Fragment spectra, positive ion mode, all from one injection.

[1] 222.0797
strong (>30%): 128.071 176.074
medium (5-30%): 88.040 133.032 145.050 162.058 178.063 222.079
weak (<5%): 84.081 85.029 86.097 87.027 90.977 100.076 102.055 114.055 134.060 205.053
C8H16NO4S+; most likely C8H15NO4S as [M+H]+. No structure assigned. Class: Carboxylic acids and derivatives. It comes off at 0.7 min.
Peak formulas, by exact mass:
m/z 222.079 C8H16NO4S+ precursor
m/z 205.053 C8H13O4S+ (NH3 lost)
m/z 176.074 C7H14NO2S+ (CH2O2 lost)
m/z 162.058 C6H12NO2S+ (C2H4O2 lost)
m/z 145.050 C6H9O4+ (C2H7NS lost)
m/z 133.032 C5H9O2S+ (C3H7NO2 lost)
m/z 128.071 C6H10NO2+ (C2H6O2S lost)
m/z 88.040 C3H6NO2+
m/z 85.029 C4H5O2+

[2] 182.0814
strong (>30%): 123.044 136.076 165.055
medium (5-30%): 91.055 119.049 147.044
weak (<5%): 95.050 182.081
Neutral formula C9H11NO3 ([M+H]+); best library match Tyrosine, SMILES NC(Cc1ccc(O)cc1)C(=O)O. A positional isomer or stereoisomer could give the same spectrum. (Organic acids and derivatives > Carboxylic acids and derivatives). It comes off at 0.6 min.
Peak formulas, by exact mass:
m/z 182.081 C9H12NO3+ precursor
m/z 165.055 C9H9O3+ (NH3 lost)
m/z 147.044 C9H7O2+ (H2O + NH3 lost)
m/z 136.076 C8H10NO+ (CH2O2 lost)
m/z 123.044 C7H7O2+ (C2H5NO lost)
m/z 119.049 C8H7O+ (CH5NO2 lost)
m/z 95.050 C6H7O+ (C3H5NO2 lost)
m/z 91.055 C7H7+ (C2H5NO3 lost)

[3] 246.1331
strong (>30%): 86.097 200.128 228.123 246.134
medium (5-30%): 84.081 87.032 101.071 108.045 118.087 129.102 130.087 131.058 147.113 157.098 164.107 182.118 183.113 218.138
Best ion formula, uncertain: C11H20NO5+. Class: Carboxylic acids and derivatives. It comes off at 0.7 min.
Peak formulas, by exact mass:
m/z 246.134 C11H20NO5+ precursor
m/z 228.123 C11H18NO4+ (H2O lost)
m/z 218.138 C10H20NO4+ (CO lost)
m/z 200.128 C10H18NO3+ (CH2O2 lost)
m/z 182.118 C10H16NO2+ (CH2O2 + H2O lost)
m/z 164.107 C10H14NO+ (CH6O4 lost)
m/z 130.087 C6H12NO2+
m/z 118.087 C5H12NO2+
m/z 108.045 C6H6NO+
m/z 86.097 C5H12N+
m/z 84.081 C5H10N+

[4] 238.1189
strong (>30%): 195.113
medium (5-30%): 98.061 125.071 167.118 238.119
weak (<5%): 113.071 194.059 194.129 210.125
Formula C11H15N3O3 ([M+H]+), rings plus double bonds: 6. No structure assigned. It comes off at 1.2 min.
Peak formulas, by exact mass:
m/z 238.119 C11H16N3O3+ precursor
m/z 195.113 C10H15N2O2+ (HNCO lost)
m/z 167.118 C9H15N2O+ (C2HNO2 lost)
m/z 125.071 C6H9N2O+
m/z 98.061 C5H8NO+

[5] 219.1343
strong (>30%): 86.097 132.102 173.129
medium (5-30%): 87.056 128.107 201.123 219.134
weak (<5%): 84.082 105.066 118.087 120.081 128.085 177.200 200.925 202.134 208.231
Level 2: Serylleucine | C9H18N2O4 | [M+H]+ | CC(C)CC(NC(=O)C(N)CO)C(=O)O A positional isomer or stereoisomer could give the same spectrum. Compound class: Organic acids and derivatives > Carboxylic acids and derivatives. It comes off at 0.9 min.
Peak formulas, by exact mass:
m/z 219.134 C9H19N2O4+ precursor
m/z 201.123 C9H17N2O3+ (H2O lost)
m/z 173.129 C8H17N2O2+ (CH2O2 lost)
m/z 132.102 C6H14NO2+ (C3H5NO2 lost)
m/z 87.056 C3H7N2O+
m/z 86.097 C5H12N+

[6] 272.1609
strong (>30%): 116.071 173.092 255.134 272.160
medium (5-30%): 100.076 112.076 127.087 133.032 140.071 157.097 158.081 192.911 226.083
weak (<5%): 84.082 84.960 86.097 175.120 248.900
C12H22N3O4+; most likely C12H21N3O4 as [M+H]+. No structure assigned. It comes off at 0.8 min.
Peak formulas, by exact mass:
m/z 272.160 C12H22N3O4+ precursor
m/z 255.134 C12H19N2O4+ (NH3 lost)
m/z 173.092 C7H13N2O3+ (C5H9NO lost)
m/z 158.081 C7H12NO3+
m/z 157.097 C7H13N2O2+
m/z 140.071 C7H10NO2+
m/z 127.087 C6H11N2O+
m/z 116.071 C5H10NO2+
m/z 112.076 C6H10NO+
m/z 100.076 C5H10NO+
m/z 86.097 C5H12N+
m/z 84.082 C5H10N+

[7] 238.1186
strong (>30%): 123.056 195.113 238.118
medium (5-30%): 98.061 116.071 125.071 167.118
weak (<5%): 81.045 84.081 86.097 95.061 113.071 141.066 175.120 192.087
Composition C11H16N3O3+; not identified further. Class: Carboxylic acids and derivatives. It comes off at 0.8 min.
Peak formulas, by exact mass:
m/z 238.118 C11H16N3O3+ precursor
m/z 195.113 C10H15N2O2+ (HNCO lost)
m/z 167.118 C9H15N2O+ (C2HNO2 lost)
m/z 125.071 C6H9N2O+
m/z 123.056 C6H7N2O+
m/z 116.071 C5H10NO2+
m/z 98.061 C5H8NO+

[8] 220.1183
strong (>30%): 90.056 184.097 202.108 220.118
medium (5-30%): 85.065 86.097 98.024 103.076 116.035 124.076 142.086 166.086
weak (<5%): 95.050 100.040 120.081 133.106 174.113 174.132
[M+H]+, C9H17NO5, OC(C(=O)NCCC(=O)O)C(C)(C)CO, pantothenic acid [level 2] No standard was run, so an isomer is possible. Belongs to Organic oxygen compounds > Organooxygen compounds. It comes off at 1.0 min.
Peak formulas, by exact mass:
m/z 220.118 C9H18NO5+ precursor
m/z 202.108 C9H16NO4+ (H2O lost)
m/z 184.097 C9H14NO3+ (2 H2O lost)
m/z 174.113 C8H16NO3+ (CH2O2 lost)
m/z 166.086 C9H12NO2+ (3 H2O lost)
m/z 142.086 C7H12NO2+ (C2H6O3 lost)
m/z 124.076 C7H10NO+ (C2H8O4 lost)
m/z 116.035 C4H6NO3+ from *C(=O)NCCC(=O)O
m/z 103.076 C5H11O2+ from *C(O)C(C)(C)CO
m/z 100.040 C4H6NO2+
m/z 98.024 C4H4NO2+
m/z 95.050 C6H7O+
m/z 90.056 C3H8NO2+
m/z 86.097 C5H12N+
m/z 85.065 C5H9O+

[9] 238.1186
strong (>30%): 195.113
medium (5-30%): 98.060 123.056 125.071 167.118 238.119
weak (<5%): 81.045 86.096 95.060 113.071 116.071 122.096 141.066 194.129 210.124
Composition C11H16N3O3+; not identified further. Class: Carboxylic acids and derivatives. It comes off at 0.9 min.
Peak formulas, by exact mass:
m/z 238.119 C11H16N3O3+ precursor
m/z 195.113 C10H15N2O2+ (HNCO lost)
m/z 167.118 C9H15N2O+ (C2HNO2 lost)
m/z 125.071 C6H9N2O+
m/z 123.056 C6H7N2O+
m/z 116.071 C5H10NO2+
m/z 98.060 C5H8NO+

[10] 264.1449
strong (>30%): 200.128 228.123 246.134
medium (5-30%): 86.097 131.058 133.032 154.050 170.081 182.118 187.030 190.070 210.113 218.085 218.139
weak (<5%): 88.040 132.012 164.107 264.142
Level 3: related to the [M+H]+ ion of a known compound, CC(C)CC(NC(C=O)C(O)C(O)C(O)CO)C(=O)O, with -CH2O (-30.0106 Da). Ion C11H22NO6+, neutral C11H21NO6. The formula is firmer than the structure. It comes off at 0.7 min.
Peak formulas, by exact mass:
m/z 246.134 C11H20NO5+ (H2O lost)
m/z 228.123 C11H18NO4+ (2 H2O lost)
m/z 218.139 C10H20NO4+ (CH2O2 lost)
m/z 210.113 C11H16NO3+ (3 H2O lost)
m/z 200.128 C10H18NO3+ (CH2O2 + H2O lost)
m/z 182.118 C10H16NO2+ (CH6O4 lost)
m/z 164.107 C10H14NO+
m/z 88.040 C3H6NO2+
m/z 86.097 C5H12N+

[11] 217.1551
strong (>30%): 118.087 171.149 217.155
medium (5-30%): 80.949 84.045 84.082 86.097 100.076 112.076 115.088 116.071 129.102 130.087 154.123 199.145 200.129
C10H21N2O3+; most likely C10H20N2O3 as [M+H]+. No structure assigned. Class: Carboxylic acids and derivatives. It comes off at 0.8 min.
Peak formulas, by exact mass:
m/z 217.155 C10H21N2O3+ precursor
m/z 200.129 C10H18NO3+ (NH3 lost)
m/z 199.145 C10H19N2O2+ (H2O lost)
m/z 171.149 C9H19N2O+ (CH2O2 lost)
m/z 154.123 C9H16NO+ (CH5NO2 lost)
m/z 130.087 C6H12NO2+ (C4H9NO lost)
m/z 129.102 C6H13N2O+ (C4H8O2 lost)
m/z 118.087 C5H12NO2+ (C5H9NO lost)
m/z 116.071 C5H10NO2+
m/z 115.088 C5H11N2O+
m/z 112.076 C6H10NO+
m/z 100.076 C5H10NO+
m/z 86.097 C5H12N+
m/z 84.082 C5H10N+
m/z 84.045 C4H6NO+

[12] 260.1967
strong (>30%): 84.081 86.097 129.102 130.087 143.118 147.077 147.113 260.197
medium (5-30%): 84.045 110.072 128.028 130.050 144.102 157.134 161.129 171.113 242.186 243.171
C12H26N3O3+; most likely C12H25N3O3 as [M+H]+. No structure assigned. Class: Carboxylic acids and derivatives. It comes off at 0.7 min.
Peak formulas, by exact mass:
m/z 260.197 C12H26N3O3+ precursor
m/z 243.171 C12H23N2O3+ (NH3 lost)
m/z 242.186 C12H24N3O2+ (H2O lost)
m/z 171.113 C8H15N2O2+ (C4H11NO lost)
m/z 161.129 C7H17N2O2+ (C5H9NO lost)
m/z 157.134 C8H17N2O+
m/z 147.113 C6H15N2O2+
m/z 147.077 C5H11N2O3+
m/z 144.102 C7H14NO2+
m/z 143.118 C7H15N2O+
m/z 130.087 C6H12NO2+
m/z 130.050 C5H8NO3+
m/z 129.102 C6H13N2O+
m/z 110.072 C5H8N3+
m/z 86.097 C5H12N+
m/z 84.081 C5H10N+
m/z 84.045 C4H6NO+
Possible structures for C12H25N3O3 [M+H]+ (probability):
leucyllysine, CC(C)CC(N)C(=O)NC(CCCCN)C(=O)O: 13%
isoleucyl-lysine, CCC(C)C(N)C(=O)NC(CCCCN)C(=O)O: 4%
none of these: 83%

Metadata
Source: Mus musculus
Instrument: Q Exactive
This injection: extract: methanol-water (4:1); method: C18 reverse phase, positive ESI, Q Exactive; health: healthy; material: feces; time: day 75; treatment: iron-deficient diet
Study: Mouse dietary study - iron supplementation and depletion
